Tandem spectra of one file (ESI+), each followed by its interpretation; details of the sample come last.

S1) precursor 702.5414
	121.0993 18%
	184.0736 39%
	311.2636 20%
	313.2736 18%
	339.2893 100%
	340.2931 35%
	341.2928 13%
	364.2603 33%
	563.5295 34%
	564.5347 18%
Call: Composition C39H77NO7P+; not identified further. Class: Glycerophospholipids. tR 16.2 min.
Peaks:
  564.5347 C36H70NO3+ (C3H7O4P lost)
  339.2893 C21H39O3+
  313.2736 C19H37O3+

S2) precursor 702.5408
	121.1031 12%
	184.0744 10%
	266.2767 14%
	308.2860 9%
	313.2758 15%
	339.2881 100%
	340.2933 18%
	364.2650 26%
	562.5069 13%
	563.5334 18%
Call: Composition C39H77NO7P+; not identified further. tR 14.6 min.
Peaks:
  364.2650 C25H34NO+
  339.2881 C21H39O3+
  313.2758 C22H35N+•

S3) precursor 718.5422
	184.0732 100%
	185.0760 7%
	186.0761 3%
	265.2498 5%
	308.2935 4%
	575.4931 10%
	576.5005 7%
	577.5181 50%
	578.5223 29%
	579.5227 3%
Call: Composition C39H77NO8P+; not identified further. tR 13.9 min.
Peaks:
  578.5223 C33H73NO4P+ (C6H4O4 lost)
  577.5181 C37H69O4+ (C2H8NO4P lost)
  308.2935 C20H38NO+

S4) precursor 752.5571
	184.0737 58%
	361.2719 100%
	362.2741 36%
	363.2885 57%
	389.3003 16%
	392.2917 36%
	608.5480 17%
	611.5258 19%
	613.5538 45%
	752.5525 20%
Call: Composition C43H79NO7P+; not identified further. Class: Glycerophospholipids. tR 16.2 min.
Peaks:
  752.5525 C43H79NO7P+ (precursor)
  613.5538 C41H73O3+ (C2H6NO4P lost)
  363.2885 C23H39O3+
  361.2719 C23H37O3+

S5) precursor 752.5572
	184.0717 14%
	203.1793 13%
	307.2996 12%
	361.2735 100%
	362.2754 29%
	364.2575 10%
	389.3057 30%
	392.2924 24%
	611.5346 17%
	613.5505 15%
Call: Composition C43H79NO7P+; not identified further. Class: Glycerophospholipids. tR 13.9 min.
Peaks:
  613.5505 C41H73O3+ (C2H6NO4P lost)
  611.5346 C41H71O3+ (C2H8NO4P lost)
  389.3057 C25H41O3+
  364.2575 C18H39NO4P+
  361.2735 C23H37O3+
  307.2996 C21H39O+
  203.1793 C15H23+

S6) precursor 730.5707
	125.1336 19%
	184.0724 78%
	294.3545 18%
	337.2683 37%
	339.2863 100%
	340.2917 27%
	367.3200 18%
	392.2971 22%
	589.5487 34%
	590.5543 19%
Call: Tentative composition C41H81NO7P+. tR 16.1 min.
Peaks:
  367.3200 C23H43O3+
  339.2863 C21H39O3+

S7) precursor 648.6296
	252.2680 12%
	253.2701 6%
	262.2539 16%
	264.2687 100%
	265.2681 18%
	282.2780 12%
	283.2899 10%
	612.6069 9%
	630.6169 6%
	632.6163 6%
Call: [M+H]+ of Cer 18:1;O2/24:1, C42H81NO3 (rule-based lipid annotation). tR 14.9 min.
Peaks:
  630.6169 C42H80NO2+ (H2O lost)
  612.6069 C42H78NO+ (2 H2O lost)
  282.2780 C18H36NO+
  264.2687 C18H34N+
  262.2539 C18H32N+
  252.2680 C17H34N+

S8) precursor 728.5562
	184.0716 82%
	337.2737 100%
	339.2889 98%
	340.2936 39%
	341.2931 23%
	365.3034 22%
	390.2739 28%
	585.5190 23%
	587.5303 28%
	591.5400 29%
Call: Composition C41H79NO7P+; not identified further. tR 14.1 min.
Peaks:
  585.5190 C39H69O3+ (C2H10NO4P lost)
  390.2739 C20H41NO4P+
  365.3034 C23H41O3+
  339.2889 C21H39O3+
  337.2737 C21H37O3+

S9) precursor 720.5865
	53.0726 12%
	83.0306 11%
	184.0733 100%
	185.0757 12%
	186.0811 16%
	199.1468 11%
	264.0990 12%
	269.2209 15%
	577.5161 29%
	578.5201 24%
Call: [M+H]+ of PC O-32:0, C40H82NO7P (rule-based lipid annotation). Only the total of carbons and double bonds is known. tR 14.7 min.
Peaks:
  577.5161 C37H69O4+ (C3H14NO3P lost)
  264.0990 C10H19NO5P+
  199.1468 C15H19+

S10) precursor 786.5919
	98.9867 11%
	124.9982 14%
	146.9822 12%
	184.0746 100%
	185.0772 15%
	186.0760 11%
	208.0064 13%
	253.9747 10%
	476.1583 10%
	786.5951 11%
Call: No annotation. tR 15.8 min.

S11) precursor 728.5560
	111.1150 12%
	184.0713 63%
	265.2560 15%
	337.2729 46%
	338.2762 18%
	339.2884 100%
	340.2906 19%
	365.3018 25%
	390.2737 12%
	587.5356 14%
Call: Composition C41H79NO7P+; not identified further. tR 14.1 min.
Peaks:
  587.5356 C39H71O3+ (C2H8NO4P lost)
  390.2737 C20H41NO4P+
  365.3018 C23H41O3+
  339.2884 C21H39O3+
  337.2729 C21H37O3+

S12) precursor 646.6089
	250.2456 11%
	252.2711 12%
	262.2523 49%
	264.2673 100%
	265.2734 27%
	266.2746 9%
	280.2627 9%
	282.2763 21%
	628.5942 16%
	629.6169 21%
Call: Cer 42:3;O2, C42H79NO3, [M+H]+; ceramide by its class-specific fragments. tR 14.5 min.
Peaks:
  280.2627 C18H34NO+
  264.2673 C18H34N+
  262.2523 C18H32N+

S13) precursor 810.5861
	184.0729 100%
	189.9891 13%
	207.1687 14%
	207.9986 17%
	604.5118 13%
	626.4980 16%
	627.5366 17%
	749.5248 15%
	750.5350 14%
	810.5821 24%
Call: Unassigned. tR 15.0 min.

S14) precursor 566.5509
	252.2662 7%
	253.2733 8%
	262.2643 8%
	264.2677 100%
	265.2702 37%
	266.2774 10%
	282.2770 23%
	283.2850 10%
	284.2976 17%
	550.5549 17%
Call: Head-group and chain ions give ceramide: Cer 18:1;O2/18:0, C36H71NO3, [M+H]+. Double-bond positions are not determined. tR 14.2 min.
Peaks:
  282.2770 C18H36NO+
  264.2677 C18H34N+
  252.2662 C17H34N+

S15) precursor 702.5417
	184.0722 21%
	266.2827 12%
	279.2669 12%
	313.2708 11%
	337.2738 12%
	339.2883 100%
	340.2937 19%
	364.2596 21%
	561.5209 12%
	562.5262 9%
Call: Composition C39H77NO7P+; not identified further. tR 14.1 min.
Peaks:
  561.5209 C37H69O3+ (C2H8NO4P lost)
  364.2596 C18H39NO4P+
  339.2883 C21H39O3+
  337.2738 C21H37O3+
  313.2708 C19H37O3+
  279.2669 C19H35O+
  266.2827 C18H36N+

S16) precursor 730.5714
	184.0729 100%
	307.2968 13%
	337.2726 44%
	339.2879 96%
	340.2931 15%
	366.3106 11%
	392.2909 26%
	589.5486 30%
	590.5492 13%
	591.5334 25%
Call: Composition C41H81NO7P+; not identified further. tR 16.2 min.
Peaks:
  591.5334 C38H71O4+ (C3H10NO3P lost)
  366.3106 C19H45NO3P+
  339.2879 C21H39O3+
  337.2726 C21H37O3+
  307.2968 C21H39O+

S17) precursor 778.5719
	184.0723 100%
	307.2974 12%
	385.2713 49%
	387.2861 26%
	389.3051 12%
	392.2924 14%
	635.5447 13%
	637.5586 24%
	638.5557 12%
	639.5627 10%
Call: Composition C45H81NO7P+; not identified further. Class: Glycerophospholipids. tR 14.1 min.
Peaks:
  389.3051 C25H41O3+
  387.2861 C25H39O3+
  307.2974 C21H39O+

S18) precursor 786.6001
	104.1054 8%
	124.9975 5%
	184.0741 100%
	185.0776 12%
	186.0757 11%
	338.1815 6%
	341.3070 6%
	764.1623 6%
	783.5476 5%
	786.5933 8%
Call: Lipid: PC 36:2 (C44H84NO8P, [M+H]+). Only the total of carbons and double bonds is known. tR 15.4 min.

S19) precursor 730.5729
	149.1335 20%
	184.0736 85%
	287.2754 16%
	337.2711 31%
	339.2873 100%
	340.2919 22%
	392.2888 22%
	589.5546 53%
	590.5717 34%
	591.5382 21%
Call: Tentative composition C41H81NO7P+. tR 16.2 min.
Peaks:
  589.5546 C39H73O3+ (C2H8NO4P lost)
  392.2888 C20H43NO4P+
  339.2873 C21H39O3+
  337.2711 C21H37O3+

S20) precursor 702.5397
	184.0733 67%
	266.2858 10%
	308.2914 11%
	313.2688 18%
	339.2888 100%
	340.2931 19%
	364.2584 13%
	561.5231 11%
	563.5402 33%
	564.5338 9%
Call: Composition C39H77NO7P+; not identified further. Class: Glycerophospholipids. tR 16.2 min.
Peaks:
  564.5338 C36H70NO3+ (C3H7O4P lost)
  563.5402 C37H71O3+ (C2H6NO4P lost)
  561.5231 C37H69O3+ (C2H8NO4P lost)
  364.2584 C18H39NO4P+
  339.2888 C21H39O3+

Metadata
Source: Mus musculus
Instrument: maXis
Preparation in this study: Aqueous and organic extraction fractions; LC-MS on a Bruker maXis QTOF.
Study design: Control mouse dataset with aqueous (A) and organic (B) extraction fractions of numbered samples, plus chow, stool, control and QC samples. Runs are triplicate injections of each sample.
Extract: aqueous
Project: Mouse dataset
